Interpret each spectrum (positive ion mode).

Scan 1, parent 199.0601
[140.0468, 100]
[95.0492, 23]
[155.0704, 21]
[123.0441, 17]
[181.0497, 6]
Level 2: Syringic acid | C9H10O5 | [M+H]+ | COc1cc(C(=O)O)cc(OC)c1O. Class: Benzenoids / Benzene and substituted derivatives. Elutes at 184 s.

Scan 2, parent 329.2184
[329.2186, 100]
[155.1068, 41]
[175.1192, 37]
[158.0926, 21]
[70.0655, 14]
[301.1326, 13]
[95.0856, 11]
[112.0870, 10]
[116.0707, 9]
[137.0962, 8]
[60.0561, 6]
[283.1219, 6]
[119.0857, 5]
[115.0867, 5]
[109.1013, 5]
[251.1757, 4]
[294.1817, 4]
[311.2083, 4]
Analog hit: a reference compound | CCCC=CC(=O)NC(CCCNC(=N)N)C(=O)O | [M+H]+ | delta +58.0419 | +C3H6O. Formula C15H28N4O4, [M+H]+. The link is tentative. Elutes at 163 s.

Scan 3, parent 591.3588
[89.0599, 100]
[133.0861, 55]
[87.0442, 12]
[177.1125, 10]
Assigned ions: 177.1125 C8H17O4+, 133.0861 C6H13O3+, 89.0599 C4H9O2+, 87.0442 C4H7O2+. Putatively HO-PEG13-OH (C26H54O14, [M+H]+): OCCOCCOCCOCCOCCOCCOCCOCCOCCOCCOCCOCCOCCO. Elutes at 167 s.

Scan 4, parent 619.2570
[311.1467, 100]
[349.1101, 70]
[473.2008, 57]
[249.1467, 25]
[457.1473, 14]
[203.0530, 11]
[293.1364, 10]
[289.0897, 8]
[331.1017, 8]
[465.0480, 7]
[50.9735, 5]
C26H44NaO15+; most likely C26H44O15 as [M+Na]+. No structure assigned. Class: Fatty Acyls. Confidence 0.96. Elutes at 162 s.

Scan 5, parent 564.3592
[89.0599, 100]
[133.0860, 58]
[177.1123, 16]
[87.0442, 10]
Fragments: 177.1123 C8H17O4+, 133.0860 C6H13O3+, 89.0599 C4H9O2+, 87.0442 C4H7O2+. Putatively dodecaethylene glycol (C24H50O13, [M+NH4]+): OCCOCCOCCOCCOCCOCCOCCOCCOCCOCCOCCOCCO. Class: Organooxygen compounds. Elutes at 162 s.

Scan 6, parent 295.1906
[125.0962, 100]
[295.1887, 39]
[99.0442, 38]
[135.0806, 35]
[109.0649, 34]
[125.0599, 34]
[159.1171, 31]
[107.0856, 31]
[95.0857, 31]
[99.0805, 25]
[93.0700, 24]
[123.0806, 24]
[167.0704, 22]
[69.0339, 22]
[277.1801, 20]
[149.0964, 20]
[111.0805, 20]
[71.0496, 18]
C17H27O4+; most likely C17H26O4 as [M+H]+. No structure assigned. Confidence 0.80. Elutes at 181 s.

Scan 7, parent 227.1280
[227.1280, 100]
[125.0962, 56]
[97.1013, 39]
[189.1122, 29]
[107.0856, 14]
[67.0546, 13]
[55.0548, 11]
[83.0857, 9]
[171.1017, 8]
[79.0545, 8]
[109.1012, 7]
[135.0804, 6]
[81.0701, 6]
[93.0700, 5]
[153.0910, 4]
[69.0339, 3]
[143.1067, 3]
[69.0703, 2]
Peaks explained: 189.1122 C9H17O4+, 125.0962 C8H13O+, 107.0856 C8H11+, 97.1013 C7H13+. Composition C12H19O4+; not identified further. Possibly formed in the source. Confidence 1.00. Elutes at 170 s.

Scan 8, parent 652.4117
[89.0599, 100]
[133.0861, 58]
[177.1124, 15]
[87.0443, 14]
Formula C28H58O15, ion [M+NH4]+. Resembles HO-PEG14-OH (OCCOCCOCCOCCOCCOCCOCCOCCOCCOCCOCCOCCOCCOCCO) but not peak for peak; possibly an isomer. Elutes at 170 s.

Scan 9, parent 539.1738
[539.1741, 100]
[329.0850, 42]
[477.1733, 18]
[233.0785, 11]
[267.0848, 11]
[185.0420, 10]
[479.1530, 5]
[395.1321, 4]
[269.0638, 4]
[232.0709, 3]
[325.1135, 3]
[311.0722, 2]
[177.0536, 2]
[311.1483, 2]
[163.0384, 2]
Peaks explained: 477.1733 C22H30NaO10+, 329.0850 C12H18NaO9+, 233.0785 C11H14NaO4+. C23H32NaO13+; most likely C23H32O13 as [M+Na]+. No structure assigned. Class: Saccharolipids. Confidence 1.00. Elutes at 172 s.
Chance of each structure for C23H32O13 [M+Na]+: COc1cc(C=CCO)cc(OC)c1OC1OC(COC(=O)CC(C)(O)CC(=O)O)C(O)C(O)C1O (0.44); COC(=O)CCc1ccc(OC)cc1OC1OC(COC(=O)CC(C)(O)CC(=O)O)C(O)C(O)C1O (0.05); other (0.51)

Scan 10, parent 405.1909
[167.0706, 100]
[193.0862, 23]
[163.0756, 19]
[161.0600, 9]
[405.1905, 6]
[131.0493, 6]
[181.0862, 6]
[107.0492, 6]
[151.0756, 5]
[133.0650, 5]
Assigned ions: 193.0862 C11H13O3+, 167.0706 C9H11O3+. Composition C22H29O7+; not identified further. Confidence 1.00. Elutes at 171 s.

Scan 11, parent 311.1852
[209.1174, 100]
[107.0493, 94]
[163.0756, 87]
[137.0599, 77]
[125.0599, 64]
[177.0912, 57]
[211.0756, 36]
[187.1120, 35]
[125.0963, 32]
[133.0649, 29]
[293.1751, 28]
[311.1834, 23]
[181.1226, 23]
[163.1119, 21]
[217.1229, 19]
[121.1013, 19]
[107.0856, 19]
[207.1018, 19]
Ion formula probably C17H27O5+. This ion alone may not settle the call. Confidence 0.87. Elutes at 181 s.

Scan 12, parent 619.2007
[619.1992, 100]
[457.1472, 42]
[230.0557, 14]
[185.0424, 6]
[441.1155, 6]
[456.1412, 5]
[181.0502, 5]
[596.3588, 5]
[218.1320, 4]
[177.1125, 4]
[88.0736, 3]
C28H36NaO14+; most likely C28H36O14 as [M+Na]+. No structure assigned. Confidence 0.95. Elutes at 164 s.
Chance of each structure for C28H36O14 [M+Na]+: COc1cc(C(=O)C2COC(c3cc(OC)c(OC4OC(CO)C(O)C(O)C4O)c(OC)c3)C2CO)cc(OC)c1O (0.16); COc1cc(C=CCO)cc(OC)c1OC(CO)C(=O)c1cc(OC)c(OC2OC(CO)C(O)C(O)C2O)c(OC)c1 (in silico) (0.06); other (0.78)

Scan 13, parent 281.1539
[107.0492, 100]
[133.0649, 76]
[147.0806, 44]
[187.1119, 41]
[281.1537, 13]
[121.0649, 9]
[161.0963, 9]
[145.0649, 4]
Assigned ions: 187.1119 C13H15O+, 161.0963 C11H13O+, 147.0806 C10H11O+, 133.0649 C9H9O+, 121.0649 C8H9O+, 107.0492 C7H7O+. Composition C19H21O2+; not identified further. Confidence 0.98. Elutes at 179 s.

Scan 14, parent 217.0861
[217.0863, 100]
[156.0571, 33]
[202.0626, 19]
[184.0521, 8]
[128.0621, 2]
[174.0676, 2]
Composition C13H13O3+; not identified further. Confidence 1.00. Elutes at 174 s.

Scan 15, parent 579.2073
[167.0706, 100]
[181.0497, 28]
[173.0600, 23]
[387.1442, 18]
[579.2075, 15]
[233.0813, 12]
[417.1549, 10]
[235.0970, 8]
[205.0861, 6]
Composition C28H35O13+; not identified further. Class: Lignan glycosides. Confidence 1.00. Elutes at 164 s.

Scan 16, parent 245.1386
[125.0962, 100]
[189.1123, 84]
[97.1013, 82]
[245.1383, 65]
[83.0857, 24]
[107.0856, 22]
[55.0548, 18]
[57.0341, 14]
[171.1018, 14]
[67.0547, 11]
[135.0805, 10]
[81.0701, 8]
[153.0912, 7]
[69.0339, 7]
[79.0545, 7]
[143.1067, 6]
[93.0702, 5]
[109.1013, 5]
Main product ions: 189.1123 C9H17O4+, 125.0962 C8H13O+, 107.0856 C8H11+, 97.1013 C7H13+, 83.0857 C6H11+, 55.0548 C4H7+. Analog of Diethyl 2-methyl-3-oxosuccinate (CCOC(=O)C(=O)C(C)C(=O)OCC); mass difference +42.0470, +C3H6. So [M+H]+ of C12H20O5. The scaffold is a hypothesis. Elutes at 165 s.

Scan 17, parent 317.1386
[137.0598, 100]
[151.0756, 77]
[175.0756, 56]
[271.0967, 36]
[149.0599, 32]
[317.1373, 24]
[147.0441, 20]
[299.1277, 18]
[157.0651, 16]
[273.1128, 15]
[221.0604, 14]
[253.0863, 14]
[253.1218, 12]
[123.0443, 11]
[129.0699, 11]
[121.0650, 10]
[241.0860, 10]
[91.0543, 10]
Fragment formulas: 271.0967 C16H15O4+, 175.0756 C11H11O2+, 151.0756 C9H11O2+, 149.0599 C9H9O2+, 147.0441 C9H7O2+, 137.0598 C8H9O2+. Composition C18H21O5+; not identified further. Confidence 1.00. Elutes at 169 s.

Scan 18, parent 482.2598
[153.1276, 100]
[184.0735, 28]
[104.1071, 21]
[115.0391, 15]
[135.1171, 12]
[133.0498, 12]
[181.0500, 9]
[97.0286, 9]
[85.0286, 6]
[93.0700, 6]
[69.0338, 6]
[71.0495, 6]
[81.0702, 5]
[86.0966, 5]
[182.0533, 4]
Composition C21H40NO11+; not identified further. Confidence 0.99. Elutes at 168 s.

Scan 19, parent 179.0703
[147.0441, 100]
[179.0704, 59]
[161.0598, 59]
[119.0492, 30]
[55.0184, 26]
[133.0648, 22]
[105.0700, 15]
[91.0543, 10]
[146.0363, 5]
Level 2: Coniferyl aldehyde | C10H10O3 | [M+H]+ | COc1cc(C=CC=O)ccc1O. (Phenols). Elutes at 170 s.

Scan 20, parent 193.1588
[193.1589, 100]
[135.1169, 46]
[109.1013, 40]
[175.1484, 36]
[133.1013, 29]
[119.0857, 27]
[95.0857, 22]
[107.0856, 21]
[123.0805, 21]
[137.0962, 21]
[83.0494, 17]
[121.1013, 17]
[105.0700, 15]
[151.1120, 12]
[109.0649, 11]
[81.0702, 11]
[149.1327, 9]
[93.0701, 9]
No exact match. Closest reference: 12-Hydroxy lauric acid, O=C(O)CCCCCCCCCCCO ([M+H-2H2O]+ 181.1587), shifted by +12.0000 (+C). Ion formula C13H21O+. The formula is firmer than the structure. Elutes at 176 s.

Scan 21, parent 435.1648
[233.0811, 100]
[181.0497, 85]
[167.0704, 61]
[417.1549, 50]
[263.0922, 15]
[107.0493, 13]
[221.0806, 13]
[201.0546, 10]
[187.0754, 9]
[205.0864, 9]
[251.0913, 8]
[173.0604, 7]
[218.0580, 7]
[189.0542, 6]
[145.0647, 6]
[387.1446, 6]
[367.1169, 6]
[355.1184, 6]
C22H27O9+; most likely C22H26O9 as [M+H]+. No structure assigned. Confidence 1.00. Elutes at 163 s.
Chance of each structure for C22H26O9 [M+H]+: Ciwujiatone, COc1cc(C(=O)C2COC(c3cc(OC)c(O)c(OC)c3)C2CO)cc(OC)c1O (0.45); COc1cc(C2OCC3C2COC3(O)c2cc(OC)c(O)c(OC)c2)cc(OC)c1O (in silico) (0.03); other (0.52)

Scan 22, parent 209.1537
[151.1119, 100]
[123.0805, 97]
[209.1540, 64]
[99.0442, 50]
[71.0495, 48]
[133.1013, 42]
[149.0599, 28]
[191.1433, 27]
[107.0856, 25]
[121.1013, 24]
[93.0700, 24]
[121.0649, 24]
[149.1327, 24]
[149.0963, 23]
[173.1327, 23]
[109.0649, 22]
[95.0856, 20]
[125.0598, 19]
Composition C13H21O2+; not identified further. Confidence 1.00. Elutes at 161 s.

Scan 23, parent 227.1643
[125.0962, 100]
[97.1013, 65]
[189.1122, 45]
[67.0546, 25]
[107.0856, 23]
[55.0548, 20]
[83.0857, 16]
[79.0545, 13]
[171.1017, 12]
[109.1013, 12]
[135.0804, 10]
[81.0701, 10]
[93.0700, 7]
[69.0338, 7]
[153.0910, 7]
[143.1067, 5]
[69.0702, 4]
Composition C13H23O3+; not identified further. Confidence 1.00. Elutes at 169 s.

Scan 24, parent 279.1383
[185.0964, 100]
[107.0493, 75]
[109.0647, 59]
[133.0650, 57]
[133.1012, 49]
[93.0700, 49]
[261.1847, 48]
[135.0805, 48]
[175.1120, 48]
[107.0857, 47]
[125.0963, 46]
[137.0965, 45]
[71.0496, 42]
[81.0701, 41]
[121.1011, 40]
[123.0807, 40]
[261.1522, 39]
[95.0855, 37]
Composition C19H19O2+; not identified further. Confidence 0.94. Elutes at 184 s.

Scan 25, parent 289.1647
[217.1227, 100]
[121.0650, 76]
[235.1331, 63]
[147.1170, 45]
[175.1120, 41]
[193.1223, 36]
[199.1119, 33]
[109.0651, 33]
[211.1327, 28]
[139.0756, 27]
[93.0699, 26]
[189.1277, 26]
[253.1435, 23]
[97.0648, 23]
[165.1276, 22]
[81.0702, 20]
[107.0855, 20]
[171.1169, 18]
Fragments: 235.1331 C14H19O3+, 217.1227 C14H17O2+, 121.0650 C8H9O+. C14H25O6+; most likely C14H24O6 as [M+H]+. No structure assigned. Confidence 0.98. Elutes at 161 s.
Chance of each structure for C14H24O6 [M+H]+: 3,10-dihydroxy-4,9-dimethyldodec-6-enedioic acid, CC(CC=CCC(C)C(O)CC(=O)O)C(O)CC(=O)O (0.30); other (0.70)

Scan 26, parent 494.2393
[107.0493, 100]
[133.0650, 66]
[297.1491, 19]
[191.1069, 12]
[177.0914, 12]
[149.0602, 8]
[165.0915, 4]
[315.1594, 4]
Fragments: 297.1491 C19H21O3+, 191.1069 C12H15O2+, 177.0914 C11H13O2+, 149.0602 C9H9O2+, 133.0650 C9H9O+, 107.0493 C7H7O+. Level 2: 1,7-bis(4-hydroxyphenyl)-5-[(2R,3R,4S,5S,6R)-3,4,5-trihydroxy-6-(hydroxymethyl)oxan-2-yl]oxyheptan-3-one | C25H32O9 | [M+NH4]+ | c1(O)ccc(CCC(CC(=O)CCc2ccc(O)cc2)OC2OC(CO)C(O)C(O)C2O)cc1 Regioisomers cannot be ruled out by MS2. (Diarylheptanoids). Elutes at 182 s.

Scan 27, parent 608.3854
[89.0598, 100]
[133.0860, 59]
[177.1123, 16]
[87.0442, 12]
C26H54O14, [M+NH4]+: HO-PEG13-OH or an isomer (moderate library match). OCCOCCOCCOCCOCCOCCOCCOCCOCCOCCOCCOCCOCCO. Elutes at 166 s.

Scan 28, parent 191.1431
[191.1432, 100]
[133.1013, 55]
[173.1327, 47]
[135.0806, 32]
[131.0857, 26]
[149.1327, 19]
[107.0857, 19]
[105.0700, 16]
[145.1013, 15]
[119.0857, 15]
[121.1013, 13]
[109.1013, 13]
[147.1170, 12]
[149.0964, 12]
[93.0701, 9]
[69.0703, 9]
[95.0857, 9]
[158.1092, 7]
Assigned ions: 173.1327 C13H17+, 149.1327 C11H17+, 135.0806 C9H11O+, 133.1013 C10H13+, 131.0857 C10H11+, 107.0857 C8H11+. Level 3: related to the [M+H]+ ion of b-Caryophyllene oxide, C=C1CCC2OC2(C)CCC2C1CC2(C)C, with -C2H6 (-30.0470 Da). So [M+H]+ of C13H18O. The formula is firmer than the structure. Co-elutes with scan 22, which gives this ion as a fragment: possibly formed in the source. Elutes at 164 s.

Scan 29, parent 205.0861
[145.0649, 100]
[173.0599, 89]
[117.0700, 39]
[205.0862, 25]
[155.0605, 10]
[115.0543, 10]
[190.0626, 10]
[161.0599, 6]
Composition C12H13O3+; not identified further. Class: Naphthalenes. Confidence 1.00. Elutes at 175 s.

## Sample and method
Sample origin: Homo sapiens
Instrument: Q Exactive
Preparation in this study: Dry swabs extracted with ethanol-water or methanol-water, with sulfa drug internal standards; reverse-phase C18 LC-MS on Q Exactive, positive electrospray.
Time: day 3
Clinical group: Staphylococcus aureus device infection
Treatment: bacteriophage therapy with antibiotics
Material: saliva swab
Method: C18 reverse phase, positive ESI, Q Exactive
Extract: methanol-water (4:1)
Study: Bacteriophage
